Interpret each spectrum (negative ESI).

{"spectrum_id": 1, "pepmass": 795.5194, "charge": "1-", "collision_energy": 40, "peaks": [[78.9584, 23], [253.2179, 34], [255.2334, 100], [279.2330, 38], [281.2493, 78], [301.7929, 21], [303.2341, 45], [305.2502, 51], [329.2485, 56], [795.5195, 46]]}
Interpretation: Best ion formula, uncertain: C44H76O10P-. RT = 4.3 min.
Peaks: m/z 78.9584 O3P-; m/z 253.2179 C16H29O2-; m/z 255.2334 C16H31O2-; m/z 279.2330 C18H31O2-; m/z 281.2493 C18H33O2-; m/z 329.2485 C22H33O2-; m/z 795.5195 C44H76O10P- (precursor)

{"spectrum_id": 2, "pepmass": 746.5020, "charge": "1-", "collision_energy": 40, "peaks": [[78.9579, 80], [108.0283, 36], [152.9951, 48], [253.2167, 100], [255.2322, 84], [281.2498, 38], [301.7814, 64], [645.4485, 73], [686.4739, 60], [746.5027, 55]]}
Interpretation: [M+HCOO]- of PC 30:2, C38H72NO8P (rule-based lipid annotation). RT = 4.3 min.
Peaks: m/z 152.9951 C3H6O5P-; m/z 253.2167 C16H29O2-; m/z 255.2322 C16H31O2-; m/z 645.4485 C35H66O8P-; m/z 686.4739 C37H69NO8P-; m/z 746.5027 C39H73NO10P- (precursor)

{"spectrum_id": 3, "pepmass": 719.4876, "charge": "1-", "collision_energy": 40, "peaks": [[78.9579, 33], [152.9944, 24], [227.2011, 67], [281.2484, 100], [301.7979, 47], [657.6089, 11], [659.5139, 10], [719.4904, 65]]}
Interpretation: Level 3: PG 14:0_18:1 | C38H73O10P | [M-H]-. Chain lengths come from the fragments; sn-positions and double-bond positions are open. RT = 4.4 min.
Peaks: m/z 227.2011 C14H27O2-; m/z 281.2484 C18H33O2-; m/z 719.4904 C38H72O10P- (precursor)

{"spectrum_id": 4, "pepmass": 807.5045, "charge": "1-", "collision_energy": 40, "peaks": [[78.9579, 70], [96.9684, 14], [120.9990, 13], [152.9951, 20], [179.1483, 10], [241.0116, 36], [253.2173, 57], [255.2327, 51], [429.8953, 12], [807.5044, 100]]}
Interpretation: Fragments are those of a phosphatidylinositol. Mass fits PI 16:0_16:1, C41H77O13P, as [M-H]-. RT = 4.4 min.
Peaks: m/z 152.9951 C3H6O5P-; m/z 241.0116 C6H10O8P-; m/z 253.2173 C16H29O2-; m/z 255.2327 C16H31O2-; m/z 807.5044 C41H76O13P- (precursor)

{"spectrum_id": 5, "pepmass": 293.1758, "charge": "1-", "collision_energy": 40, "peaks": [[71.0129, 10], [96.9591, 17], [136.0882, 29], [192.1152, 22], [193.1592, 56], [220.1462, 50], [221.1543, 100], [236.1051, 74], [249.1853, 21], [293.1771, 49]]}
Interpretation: The ion is best explained as C17H25O4-. RT = 4.4 min.
Peaks: m/z 71.0129 C3H3O2-; m/z 192.1152 C12H16O2-•; m/z 193.1592 C13H21O-; m/z 220.1462 C14H20O2-•; m/z 221.1543 C14H21O2-; m/z 236.1051 C13H16O4-•; m/z 249.1853 C16H25O2-; m/z 293.1771 C17H25O4- (precursor)

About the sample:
Organism or sample type: Homo sapiens
Mass spectrometer: Thermo Q Exactive HF hybrid Orbitrap
Study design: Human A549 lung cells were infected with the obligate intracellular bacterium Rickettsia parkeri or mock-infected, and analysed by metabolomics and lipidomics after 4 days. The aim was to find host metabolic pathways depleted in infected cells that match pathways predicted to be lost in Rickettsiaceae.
Strain: A549
Treatment: mock infection (DMEM only)
Material: A549 cells
Time: 4 days
Study: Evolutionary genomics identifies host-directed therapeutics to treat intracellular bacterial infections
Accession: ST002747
